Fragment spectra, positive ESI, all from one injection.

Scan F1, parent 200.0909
200.0942;1798[C9H14NO4+ (precursor)] 182.0837;1306 155.0897;926 155.0705;1058[C8H11O3+] 154.0861;10000[C8H12NO2+] 137.0598;677[C8H9O2+] 123.0807;884[C8H11O+] 112.0760;2433[C6H10NO+] 99.0445;1163[C5H7O2+] 95.0496;1451[C6H7O+]
What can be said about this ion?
Ion formula probably C9H14NO4+. Confidence 0.87. Retention time: 1.2 min.

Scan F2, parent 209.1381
165.0546;1497 164.0704;3198 151.0754;1801 149.0597;1879 136.0756;4670 133.0859;2294 121.0650;5249[C8H9O+] 109.0651;1448[C7H9O+] 103.0758;10000[C5H11O2+] 89.0602;6499[C4H9O2+]
Best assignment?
C9H21O5+; most likely C9H20O5 as [M+H]+. No structure assigned. Confidence 0.99. Retention time: 1.3 min.
Candidates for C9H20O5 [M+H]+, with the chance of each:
- 42% COCCOCCOCCOCCO
- 58% not listed

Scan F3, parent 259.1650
259.1647;908[C12H23N2O4+ (precursor)] 241.1544;1975[C12H21N2O3+] 224.1280;861[C12H18NO3+] 206.1173;543[C12H16NO2+] 128.0707;387 115.0949;748 114.0916;10000[C6H12NO+] 111.0443;392 97.0652;372 96.0812;700[C6H10N+]
Which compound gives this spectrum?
C12H23N2O4+; most likely C12H22N2O4 as [M+H]+. No structure assigned. Confidence 0.96. Retention time: 1.5 min.
Candidates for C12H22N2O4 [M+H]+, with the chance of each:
- 15% NC(=O)CCCCCNC(=O)CCCCC(=O)O (in silico)
- 85% not listed

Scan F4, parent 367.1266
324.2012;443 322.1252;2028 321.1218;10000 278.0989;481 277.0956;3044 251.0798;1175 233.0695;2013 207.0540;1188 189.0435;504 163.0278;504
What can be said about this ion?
Unknown. Retention time: 1.6 min.

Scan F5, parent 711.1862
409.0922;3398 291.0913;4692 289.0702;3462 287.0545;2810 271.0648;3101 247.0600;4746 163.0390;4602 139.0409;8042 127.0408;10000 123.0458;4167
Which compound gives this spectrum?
Unknown. Retention time: 1.6 min.

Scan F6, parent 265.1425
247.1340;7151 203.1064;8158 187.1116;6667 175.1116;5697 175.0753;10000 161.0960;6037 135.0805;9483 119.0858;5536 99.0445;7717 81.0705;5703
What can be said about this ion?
Not annotated. Retention time: 1.6 min.

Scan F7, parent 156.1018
156.1018;2737[C8H14NO2+ (precursor)] 139.0753;5542[C8H11O2+] 128.1071;3904[C7H14NO+] 121.0649;1464[C8H9O+] 111.0807;9419[C7H11O+] 110.0967;2827[C7H12N+] 95.0860;2288[C7H11+] 93.0703;2776[C7H9+] 86.0969;2448[C5H12N+] 83.0861;10000[C6H11+]
Which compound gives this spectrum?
The ion is C8H14NO2+. Confidence 1.00. Retention time: 1.6 min.

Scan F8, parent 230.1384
230.1383;3792[C11H20NO4+ (precursor)] 175.0965;4722[C8H15O4+] 174.1124;4473[C8H16NO3+] 157.0859;2385[C8H13O3+] 156.1019;9614[C8H14NO2+] 139.0754;10000[C8H11O2+] 128.1071;3518 111.0807;6343[C7H11O+] 95.0859;2063[C7H11+] 83.0861;5522[C6H11+]
What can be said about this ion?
The ion is C11H20NO4+. Confidence 0.99. Retention time: 1.7 min.

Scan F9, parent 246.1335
246.1345;551[C11H20NO5+ (precursor)] 200.1280;1241[C10H18NO3+] 156.1019;587[C8H14NO2+] 133.0327;525 132.0292;10000[C4H6NO4+] 104.0346;858[C3H6NO3+] 102.0554;873[C4H8NO2+] 99.0809;601[C6H11O+] 86.0242;3730[C3H4NO2+] 85.0290;1912[C4H5O2+]
Identity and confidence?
C11H20NO5+; most likely C11H19NO5 as [M+H]+. No structure assigned. Confidence 0.96. Retention time: 1.7 min.
Candidates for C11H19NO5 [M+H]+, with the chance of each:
- 20% CCCCCC(=O)CC(NCC(=O)O)C(=O)O (in silico)
- 80% not listed

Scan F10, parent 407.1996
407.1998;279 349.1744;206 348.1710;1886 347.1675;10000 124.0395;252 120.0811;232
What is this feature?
Unknown. Retention time: 1.8 min.

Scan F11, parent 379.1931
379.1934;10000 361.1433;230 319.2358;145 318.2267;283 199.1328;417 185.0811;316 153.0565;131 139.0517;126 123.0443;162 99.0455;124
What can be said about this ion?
No annotation. Retention time: 1.8 min.

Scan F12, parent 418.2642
402.2414;1011 401.2378;3547[C17H37O10+] 195.1227;990[C8H19O5+] 189.1120;726[C9H17O4+] 177.1121;1226[C8H17O4+] 145.0859;2930[C7H13O3+] 133.0860;7993 101.0601;3303[C5H9O2+] 89.0602;10000[C4H9O2+] 87.0446;894[C4H7O2+]
Best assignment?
C17H40NO10+; most likely C17H36O10 as [M+NH4]+. No structure assigned. Confidence 0.99. Retention time: 1.9 min.
Candidates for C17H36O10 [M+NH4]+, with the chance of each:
- 8% OCCOCCOCCOCCOCCOCC(O)COCCOCCO (in silico)
- 7% OCCOCCOCCOCCOCC(O)COCCOCCOCCO (in silico)
- 85% not listed

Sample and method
Listed for the study as a whole: Homo sapiens, environmental samples
Acquired on: Orbitrap (Q-Exactive)
Preparation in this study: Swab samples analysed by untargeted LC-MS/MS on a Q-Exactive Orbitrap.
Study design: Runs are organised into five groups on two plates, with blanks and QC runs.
Material: swab
